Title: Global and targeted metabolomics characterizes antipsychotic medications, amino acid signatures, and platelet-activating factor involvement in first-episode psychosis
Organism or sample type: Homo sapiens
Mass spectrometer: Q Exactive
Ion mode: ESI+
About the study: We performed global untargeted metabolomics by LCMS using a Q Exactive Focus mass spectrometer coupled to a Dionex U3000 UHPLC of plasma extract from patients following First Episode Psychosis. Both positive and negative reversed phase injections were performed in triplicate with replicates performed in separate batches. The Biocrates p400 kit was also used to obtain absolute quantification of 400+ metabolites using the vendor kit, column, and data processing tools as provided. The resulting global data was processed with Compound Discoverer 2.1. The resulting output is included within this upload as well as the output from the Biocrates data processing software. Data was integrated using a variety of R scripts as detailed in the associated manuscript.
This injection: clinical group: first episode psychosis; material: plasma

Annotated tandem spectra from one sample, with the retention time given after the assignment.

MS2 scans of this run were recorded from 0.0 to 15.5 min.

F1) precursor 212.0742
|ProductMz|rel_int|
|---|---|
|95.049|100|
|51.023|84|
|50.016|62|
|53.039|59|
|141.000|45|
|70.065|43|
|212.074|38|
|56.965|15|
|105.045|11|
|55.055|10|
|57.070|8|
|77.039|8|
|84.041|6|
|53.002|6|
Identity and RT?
Ion formula probably C10H14NO2S+. Eluted at 7.0 min.
Candidates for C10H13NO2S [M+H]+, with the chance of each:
- 0.44 1-(benzenesulfonyl)pyrrolidine, O=S(=O)(c1ccccc1)N1CCCC1
- 0.56 not listed
Peak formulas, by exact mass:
- 50.016 C4H2+•
- 51.023 C4H3+
- 53.002 C3HO+
- 53.039 C4H5+
- 55.055 C4H7+
- 57.070 C4H9+
- 70.065 C4H8N+
- 77.039 C6H5+
- 95.049 C6H7O+
- 141.000 C6H5O2S+ (loss of C4H9N)
- 212.074 C10H14NO2S+ precursor

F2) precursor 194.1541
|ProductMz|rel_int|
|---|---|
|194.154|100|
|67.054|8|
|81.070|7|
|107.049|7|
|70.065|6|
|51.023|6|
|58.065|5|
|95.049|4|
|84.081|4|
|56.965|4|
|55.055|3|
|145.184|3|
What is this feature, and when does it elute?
Ion formula C12H20NO+; adduct and structure open. Eluted at 6.0 min.
Peak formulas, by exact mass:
- 51.023 C4H3+
- 55.055 C4H7+
- 58.065 C3H8N+
- 67.054 C5H7+
- 70.065 C4H8N+
- 81.070 C6H9+
- 84.081 C5H10N+
- 95.049 C6H7O+ (loss of C6H13N)
- 107.049 C7H7O+ (loss of C5H13N)
- 194.154 C12H20NO+ precursor

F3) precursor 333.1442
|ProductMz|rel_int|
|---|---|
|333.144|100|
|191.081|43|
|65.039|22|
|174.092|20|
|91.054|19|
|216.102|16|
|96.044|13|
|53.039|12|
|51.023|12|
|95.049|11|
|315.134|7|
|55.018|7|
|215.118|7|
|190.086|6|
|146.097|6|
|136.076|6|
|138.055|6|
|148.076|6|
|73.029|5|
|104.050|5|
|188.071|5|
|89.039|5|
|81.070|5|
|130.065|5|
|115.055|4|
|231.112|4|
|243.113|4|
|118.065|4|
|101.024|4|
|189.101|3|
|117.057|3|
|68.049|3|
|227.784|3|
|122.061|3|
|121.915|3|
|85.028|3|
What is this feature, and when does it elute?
Ion formula C17H21N2O5+; adduct and structure open. Eluted at 7.2 min.
Candidates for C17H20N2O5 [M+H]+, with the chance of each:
- 0.15 Cc1ccc2c(c1)N1C(=O)OCC1CCN(C(=O)CCC(=O)O)C2
- 0.85 not listed
Peak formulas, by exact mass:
- 51.023 C4H3+
- 53.039 C4H5+
- 55.018 C3H3O+
- 65.039 C5H5+
- 68.049 C4H6N+
- 73.029 C3H5O2+
- 81.070 C6H9+
- 85.028 C4H5O2+
- 89.039 C7H5+
- 91.054 C7H7+
- 95.049 C6H7O+
- 96.044 C5H6NO+
- 101.024 C4H5O3+
- 104.050 C7H6N+
- 115.055 C9H7+
- 118.065 C8H8N+
- 122.061 C7H8NO+
- 130.065 C9H8N+
- 136.076 C8H10NO+
- 138.055 C7H8NO2+
- 146.097 C10H12N+
- 148.076 C9H10NO+
- 174.092 C11H12NO+
- 188.071 C11H10NO2+
- 190.086 C11H12NO2+
- 191.081 C10H11N2O2+
- 215.118 C13H15N2O+
- 216.102 C13H14NO2+
- 231.112 C13H15N2O2+
- 243.113 C14H15N2O2+ (loss of C3H6O3)
- 315.134 C17H19N2O4+ (loss of H2O)
- 333.144 C17H21N2O5+ precursor

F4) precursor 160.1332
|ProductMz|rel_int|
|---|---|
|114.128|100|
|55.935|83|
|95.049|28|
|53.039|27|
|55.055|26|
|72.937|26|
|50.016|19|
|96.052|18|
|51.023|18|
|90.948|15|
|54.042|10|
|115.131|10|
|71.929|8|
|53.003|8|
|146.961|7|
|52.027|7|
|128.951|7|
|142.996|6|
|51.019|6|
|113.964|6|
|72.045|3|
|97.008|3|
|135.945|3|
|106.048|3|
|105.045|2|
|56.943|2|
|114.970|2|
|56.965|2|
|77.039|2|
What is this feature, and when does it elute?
Ion formula C8H18NO2+; adduct and structure open. Eluted at 5.5 min.
Peak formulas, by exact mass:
- 50.016 C4H2+•
- 51.023 C4H3+
- 53.003 C3HO+
- 53.039 C4H5+
- 55.055 C4H7+
- 114.128 C7H16N+ (loss of CH2O2)

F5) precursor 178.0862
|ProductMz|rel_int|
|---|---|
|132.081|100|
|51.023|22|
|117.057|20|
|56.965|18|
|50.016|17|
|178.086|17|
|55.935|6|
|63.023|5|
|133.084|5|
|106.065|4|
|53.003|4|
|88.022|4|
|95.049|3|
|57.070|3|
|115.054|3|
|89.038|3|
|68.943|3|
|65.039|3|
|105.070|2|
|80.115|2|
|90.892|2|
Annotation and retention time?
Ion C10H12NO2+, likely [M+H]+ of C10H11NO2; structure open. Eluted at 6.7 min.
Peak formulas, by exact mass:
- 50.016 C4H2+•
- 51.023 C4H3+
- 63.023 C5H3+
- 106.065 C7H8N+ (loss of C3H4O2)
- 117.057 C8H7N+•
- 132.081 C9H10N+ (loss of CH2O2)
- 178.086 C10H12NO2+ precursor

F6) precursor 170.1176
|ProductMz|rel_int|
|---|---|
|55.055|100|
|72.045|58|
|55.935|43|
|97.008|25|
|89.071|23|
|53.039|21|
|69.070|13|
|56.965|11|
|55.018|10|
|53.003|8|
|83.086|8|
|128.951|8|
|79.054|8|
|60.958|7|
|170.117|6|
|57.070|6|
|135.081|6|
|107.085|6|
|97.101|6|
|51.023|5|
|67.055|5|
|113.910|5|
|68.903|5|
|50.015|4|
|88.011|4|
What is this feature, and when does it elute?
Ion formula C9H16NO2+; adduct and structure open. Eluted at 5.8 min.
Peak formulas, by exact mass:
- 51.023 C4H3+
- 53.003 C3HO+
- 53.039 C4H5+
- 55.018 C3H3O+
- 55.055 C4H7+
- 57.070 C4H9+
- 67.055 C5H7+
- 69.070 C5H9+
- 72.045 C3H6NO+ (loss of C6H10O)
- 79.054 C6H7+ (loss of C3H9NO2)
- 83.086 C6H11+ (loss of C3H5NO2)
- 97.101 C7H13+ (loss of C2H3NO2)
- 107.085 C8H11+ (loss of CH5NO2)
- 135.081 C9H11O+ (loss of H2O + NH3)
- 170.117 C9H16NO2+ precursor

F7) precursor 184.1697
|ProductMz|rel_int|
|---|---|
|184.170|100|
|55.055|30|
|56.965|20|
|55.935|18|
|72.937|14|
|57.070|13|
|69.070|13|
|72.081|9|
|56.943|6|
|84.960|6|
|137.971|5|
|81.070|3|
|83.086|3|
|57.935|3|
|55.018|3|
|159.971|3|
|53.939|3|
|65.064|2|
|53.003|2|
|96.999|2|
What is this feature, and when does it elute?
Ion formula C11H22NO+; adduct and structure open. Eluted at 7.2 min.
Candidates, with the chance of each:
- 0.12 azacyclododecan-2-one, O=C1CCCCCCCCCCN1 as [M+H]+
- 0.04 11-aminoundecanoicacid, NCCCCCCCCCCC(=O)O as [M+H-H2O]+
- 0.84 not listed
Peak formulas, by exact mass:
- 53.003 C3HO+
- 55.018 C3H3O+
- 55.055 C4H7+
- 57.070 C4H9+
- 69.070 C5H9+
- 72.081 C4H10N+
- 81.070 C6H9+
- 83.086 C6H11+
- 184.170 C11H22NO+ precursor

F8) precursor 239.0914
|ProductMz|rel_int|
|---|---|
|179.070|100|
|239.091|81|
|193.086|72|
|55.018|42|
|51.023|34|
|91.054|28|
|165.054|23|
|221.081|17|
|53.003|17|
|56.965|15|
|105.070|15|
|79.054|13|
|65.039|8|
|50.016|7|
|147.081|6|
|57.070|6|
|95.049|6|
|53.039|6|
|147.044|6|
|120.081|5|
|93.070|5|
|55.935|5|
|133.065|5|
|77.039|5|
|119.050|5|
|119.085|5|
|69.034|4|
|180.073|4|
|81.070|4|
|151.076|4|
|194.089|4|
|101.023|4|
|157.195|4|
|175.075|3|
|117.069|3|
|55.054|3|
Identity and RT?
Ion C12H15O5+, likely [M+H]+ of C12H14O5; structure open. Eluted at 6.4 min.
Candidates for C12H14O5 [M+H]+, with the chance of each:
- 0.25 3-carboxy-4-methyl-5-propylene-2-furanpropanoic acid, CC=Cc1oc(CCC(=O)O)c(C(=O)O)c1C
- 0.03 3,4-dimethyl-5-carboxyethyl-2-furanacrylic acid, Cc1c(C=CC(=O)O)oc(CCC(=O)O)c1C
- 0.72 not listed
Peak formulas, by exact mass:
- 51.023 C4H3+
- 53.003 C3HO+
- 53.039 C4H5+
- 55.018 C3H3O+
- 57.070 C4H9+
- 65.039 C5H5+
- 69.034 C4H5O+
- 77.039 C6H5+
- 79.054 C6H7+
- 81.070 C6H9+
- 91.054 C7H7+
- 93.070 C7H9+
- 95.049 C6H7O+
- 105.070 C8H9+
- 119.050 C8H7O+
- 119.085 C9H11+
- 133.065 C9H9O+
- 147.044 C9H7O2+ (loss of C3H8O3)
- 147.081 C10H11O+ (loss of C2H4O4)
- 151.076 C9H11O2+ (loss of C3H4O3)
- 165.054 C9H9O3+ (loss of C3H6O2)
- 179.070 C10H11O3+ (loss of C2H4O2)
- 193.086 C11H13O3+ (loss of CH2O2)
- 221.081 C12H13O4+ (loss of H2O)
- 239.091 C12H15O5+ precursor

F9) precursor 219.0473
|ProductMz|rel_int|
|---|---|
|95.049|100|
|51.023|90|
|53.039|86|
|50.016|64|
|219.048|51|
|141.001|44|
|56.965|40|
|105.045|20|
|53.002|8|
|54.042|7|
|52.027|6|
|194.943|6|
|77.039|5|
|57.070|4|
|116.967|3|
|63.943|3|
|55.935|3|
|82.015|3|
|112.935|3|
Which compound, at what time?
Diphenylsulfone, O=S(=O)(c1ccccc1)c1ccccc1; C12H10O2S, [M+H]+. No standard was run. Class: Benzene and substituted derivatives. Eluted at 5.7 min.
Candidates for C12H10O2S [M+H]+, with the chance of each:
- 0.93 Diphenylsulfone, O=S(=O)(c1ccccc1)c1ccccc1
- 0.07 not listed
Peak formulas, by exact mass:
- 50.016 C4H2+•
- 51.023 C4H3+
- 53.002 C3HO+
- 53.039 C4H5+
- 77.039 C6H5+ phenyl
- 95.049 C6H7O+
- 141.001 C6H5O2S+ (*S(=O)(=O)c1ccccc1)
- 219.048 C12H11O2S+ precursor

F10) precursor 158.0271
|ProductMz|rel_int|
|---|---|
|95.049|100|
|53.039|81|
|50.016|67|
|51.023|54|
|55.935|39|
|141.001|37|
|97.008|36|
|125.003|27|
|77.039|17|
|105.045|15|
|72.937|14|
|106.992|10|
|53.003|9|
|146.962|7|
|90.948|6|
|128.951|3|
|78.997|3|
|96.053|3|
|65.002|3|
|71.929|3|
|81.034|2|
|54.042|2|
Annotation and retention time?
Level 3: C6H7NO2S | [M+H]+ | Benzenesulfonamide or isomer | NS(=O)(=O)c1ccccc1. Eluted at 5.7 min.
Peak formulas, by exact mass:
- 50.016 C4H2+•
- 51.023 C4H3+
- 53.039 C4H5+
- 65.002 C4HO+ (loss of C2H7NOS)
- 77.039 C6H5+ (loss of H3NO2S)
- 81.034 C5H5O+ (loss of CH3NOS)
- 95.049 C6H7O+ (loss of HNOS)
